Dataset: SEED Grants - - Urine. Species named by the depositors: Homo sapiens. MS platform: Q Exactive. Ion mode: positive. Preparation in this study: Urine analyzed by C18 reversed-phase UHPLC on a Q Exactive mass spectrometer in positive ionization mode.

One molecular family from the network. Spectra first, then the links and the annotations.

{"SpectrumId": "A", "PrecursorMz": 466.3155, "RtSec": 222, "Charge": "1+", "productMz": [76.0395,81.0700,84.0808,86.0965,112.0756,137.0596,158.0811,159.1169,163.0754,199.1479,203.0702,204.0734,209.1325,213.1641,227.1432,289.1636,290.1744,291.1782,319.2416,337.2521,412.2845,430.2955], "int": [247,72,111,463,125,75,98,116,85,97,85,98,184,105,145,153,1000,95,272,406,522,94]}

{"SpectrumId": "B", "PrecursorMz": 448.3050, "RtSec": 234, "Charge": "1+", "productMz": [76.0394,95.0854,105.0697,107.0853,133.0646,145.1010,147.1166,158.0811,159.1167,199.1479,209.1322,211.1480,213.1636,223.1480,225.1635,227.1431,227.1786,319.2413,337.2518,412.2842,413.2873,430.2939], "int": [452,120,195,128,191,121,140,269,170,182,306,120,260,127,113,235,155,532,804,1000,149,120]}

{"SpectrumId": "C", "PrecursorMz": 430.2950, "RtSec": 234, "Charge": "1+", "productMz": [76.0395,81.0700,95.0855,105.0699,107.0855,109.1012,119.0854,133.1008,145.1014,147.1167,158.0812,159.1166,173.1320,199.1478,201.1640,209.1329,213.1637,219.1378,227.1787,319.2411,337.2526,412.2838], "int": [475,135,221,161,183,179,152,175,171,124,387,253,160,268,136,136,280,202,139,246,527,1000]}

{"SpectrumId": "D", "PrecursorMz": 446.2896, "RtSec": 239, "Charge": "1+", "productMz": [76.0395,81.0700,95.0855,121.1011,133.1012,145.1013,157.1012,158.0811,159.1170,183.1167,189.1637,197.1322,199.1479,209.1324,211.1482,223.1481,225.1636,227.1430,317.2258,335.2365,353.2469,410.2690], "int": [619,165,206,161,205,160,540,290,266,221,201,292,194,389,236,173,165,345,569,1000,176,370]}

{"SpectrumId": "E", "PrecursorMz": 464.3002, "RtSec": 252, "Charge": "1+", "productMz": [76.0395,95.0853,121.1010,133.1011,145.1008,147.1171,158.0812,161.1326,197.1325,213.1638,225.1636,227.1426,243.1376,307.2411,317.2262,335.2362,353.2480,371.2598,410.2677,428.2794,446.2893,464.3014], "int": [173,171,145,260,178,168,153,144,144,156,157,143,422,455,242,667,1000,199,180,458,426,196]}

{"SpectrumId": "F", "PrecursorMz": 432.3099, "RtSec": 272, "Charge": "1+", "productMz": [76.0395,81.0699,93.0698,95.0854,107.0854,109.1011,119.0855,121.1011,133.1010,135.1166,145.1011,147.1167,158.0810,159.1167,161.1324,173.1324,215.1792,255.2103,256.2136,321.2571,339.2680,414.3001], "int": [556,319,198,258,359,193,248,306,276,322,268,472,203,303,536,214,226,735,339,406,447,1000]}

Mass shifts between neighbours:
B = C +H2O (18.0100)
F = C +H2 (2.0150)
B = D +H2 (2.0154)
E = B +O (15.9952)
A = B +H2O (18.0105)

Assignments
C: Neutral formula C26H43NO6 ([M+H-2H2O]+); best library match glycocholic acid, SMILES CC(CCC(=O)NCC(=O)O)C1CCC2C3C(O)CC4CC(O)CCC4(C)C3CC(O)C12C. (Lipids and lipid-like molecules > Steroids and steroid derivatives)
B: [M+H-H2O]+ of glycocholic acid (C26H43NO6); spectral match. CC(CCC(=O)NCC(=O)O)C1CCC2C3C(O)CC4CC(O)CCC4(C)C3CC(O)C12C. (Lipids and lipid-like molecules > Steroids and steroid derivatives)
F: Composition C26H42NO4+; not identified further. Class: Steroids and steroid derivatives.
D: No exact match. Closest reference: glycocholic acid, CC(CCC(=O)NCC(=O)O)C1CCC2C3C(O)CC4CC(O)CCC4(C)C3CC(O)C12C ([M+H-H2O]+ 448.3057), shifted by -2.0157 (-H2). Ion formula C26H40NO5+. The formula is firmer than the structure.
E: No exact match. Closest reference: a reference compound, CC(CCC(=O)OCCN)C1CCC2C3C(O)CC4CC(O)CCC4(C)C3CC(=O)C12C ([M+H]+ 450.3214), shifted by +13.9793 (+O -H2). Ion C26H42NO6+, neutral C26H41NO6. Reads as CH2 oxidized to a carbonyl. The scaffold is a hypothesis.
A: [M+H]+ of C26H43NO6: glycocholic acid, CC(CCC(=O)NCC(=O)O)C1CCC2C3C(O)CC4CC(O)CCC4(C)C3CC(O)C12C, or an isomer much like it. Class: Steroids and steroid derivatives.
